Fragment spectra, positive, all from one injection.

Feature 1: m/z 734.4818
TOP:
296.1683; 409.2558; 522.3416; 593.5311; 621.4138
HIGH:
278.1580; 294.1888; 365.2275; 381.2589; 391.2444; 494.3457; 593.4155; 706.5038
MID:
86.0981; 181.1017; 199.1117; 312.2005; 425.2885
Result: Unassigned. Elutes at 6.2 min.

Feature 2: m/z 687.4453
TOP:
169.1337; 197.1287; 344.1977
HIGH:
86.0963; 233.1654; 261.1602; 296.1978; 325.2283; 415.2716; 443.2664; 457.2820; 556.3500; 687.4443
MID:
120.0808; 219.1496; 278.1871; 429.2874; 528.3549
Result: C36H59N6O7+; most likely C36H58N6O7 as [M+H]+. No structure assigned. Elutes at 6.3 min.
Fragment ions: 86.0963 = C5H12N+ | 120.0808 = C8H10N+ | 169.1337 = C9H17N2O+ | 197.1287 = C10H17N2O2+ | 219.1496 = C13H19N2O+ | 233.1654 = C14H21N2O+ | 261.1602 = C15H21N2O2+ | 278.1871 = C15H24N3O2+ | 296.1978 = C15H26N3O3+ | 325.2283 = C21H29N2O+ | 344.1977 = C19H26N3O3+ | 443.2664 = C24H35N4O4+ | 457.2820 = C25H37N4O4+ | 528.3549 = C29H46N5O4+ | 556.3500 = C30H46N5O5+ | 687.4443 = precursor

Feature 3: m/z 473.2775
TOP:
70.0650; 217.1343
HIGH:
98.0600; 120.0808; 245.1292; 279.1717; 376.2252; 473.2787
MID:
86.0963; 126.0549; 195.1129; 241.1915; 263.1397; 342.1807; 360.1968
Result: C25H37N4O5+; most likely C25H36N4O5 as [M+H]+. No structure assigned. Elutes at 6.1 min.
Fragment ions: 70.0650 = C4H8N+ | 86.0963 = C5H12N+ | 98.0600 = C5H8NO+ | 120.0808 = C8H10N+ | 126.0549 = C6H8NO2+ | 195.1129 = C10H15N2O2+ | 217.1343 = C13H17N2O+ | 241.1915 = C13H25N2O2+ | 245.1292 = C14H17N2O2+ | 263.1397 = C14H19N2O3+ | 342.1807 = C19H24N3O3+ | 360.1968 = C24H26NO2+ | 473.2787 = precursor
Structure candidates for C25H36N4O5 [M+H]+, most likely first: CC(C)CC(NC(=O)C(Cc1ccccc1)NC(=O)C1CCCN1C(=O)C1CCCN1)C(=O)O (in silico), p=0.16 | CCC(C)C(NC(=O)C(Cc1ccccc1)NC(=O)C1CCCN1C(=O)C1CCCN1)C(=O)O (in silico), p=0.07 | not listed, p=0.77

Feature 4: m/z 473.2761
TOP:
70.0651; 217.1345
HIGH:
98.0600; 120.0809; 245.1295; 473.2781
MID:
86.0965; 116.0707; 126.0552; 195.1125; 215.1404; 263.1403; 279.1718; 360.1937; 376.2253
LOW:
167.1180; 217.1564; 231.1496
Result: C25H37N4O5+; most likely C25H36N4O5 as [M+H]+. No structure assigned. Class: Polypeptides. Elutes at 6.2 min.
Fragment ions: 70.0651 = C4H8N+ | 86.0965 = C5H12N+ | 98.0600 = C5H8NO+ | 116.0707 = C5H10NO2+ | 120.0809 = C8H10N+ | 126.0552 = C6H8NO2+ | 195.1125 = C10H15N2O2+ | 217.1345 = C13H17N2O+ | 245.1295 = C14H17N2O2+ | 279.1718 = C18H21N3+• | 473.2781 = precursor
Structure candidates for C25H36N4O5 [M+H]+, most likely first: CC(C)CC(NC(=O)C(Cc1ccccc1)NC(=O)C1CCCN1C(=O)C1CCCN1)C(=O)O (in silico), p=0.16 | CCC(C)C(NC(=O)C(Cc1ccccc1)NC(=O)C1CCCN1C(=O)C1CCCN1)C(=O)O (in silico), p=0.07 | not listed, p=0.77

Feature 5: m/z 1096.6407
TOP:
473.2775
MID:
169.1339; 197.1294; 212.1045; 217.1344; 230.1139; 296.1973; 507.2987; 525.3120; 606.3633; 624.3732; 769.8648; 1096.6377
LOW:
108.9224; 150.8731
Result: No annotation. Elutes at 6.2 min.

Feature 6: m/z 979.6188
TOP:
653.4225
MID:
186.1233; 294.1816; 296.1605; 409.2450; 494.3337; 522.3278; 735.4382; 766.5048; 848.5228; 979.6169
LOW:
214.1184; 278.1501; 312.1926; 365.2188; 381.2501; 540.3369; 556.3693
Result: No annotation. Elutes at 6.2 min.

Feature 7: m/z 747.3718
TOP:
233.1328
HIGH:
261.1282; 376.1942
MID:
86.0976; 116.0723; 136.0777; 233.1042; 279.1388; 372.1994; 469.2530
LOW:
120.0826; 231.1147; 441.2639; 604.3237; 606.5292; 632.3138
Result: C39H51N6O9+; most likely C39H50N6O9 as [M+H]+. No structure assigned. Elutes at 6.1 min.
Fragment ions: 233.1042 = C11H13N4O2+ | 233.1328 = C18H17+ | 261.1282 = C19H17O+ | 279.1388 = C19H19O2+
Structure candidates for C39H50N6O9 [M+H]+, most likely first: CC(C)CC(NC(=O)C(Cc1ccccc1)NC(=O)C1CCC(=O)N1)C(=O)N1CCCC1C(=O)NC(Cc1ccc(O)cc1)C(=O)N1CCCC1C(=O)O (in silico), p=0.18 | not listed, p=0.82

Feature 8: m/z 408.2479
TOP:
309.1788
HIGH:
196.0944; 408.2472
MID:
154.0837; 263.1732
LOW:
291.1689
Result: No annotation. Elutes at 6.2 min.

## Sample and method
Species: Burkholderia
Mass spectrometer: Orbitrap ID-X
Extract: butanol
Medium: M20
Method: Orbitrap ID-X LC-MS/MS
Study: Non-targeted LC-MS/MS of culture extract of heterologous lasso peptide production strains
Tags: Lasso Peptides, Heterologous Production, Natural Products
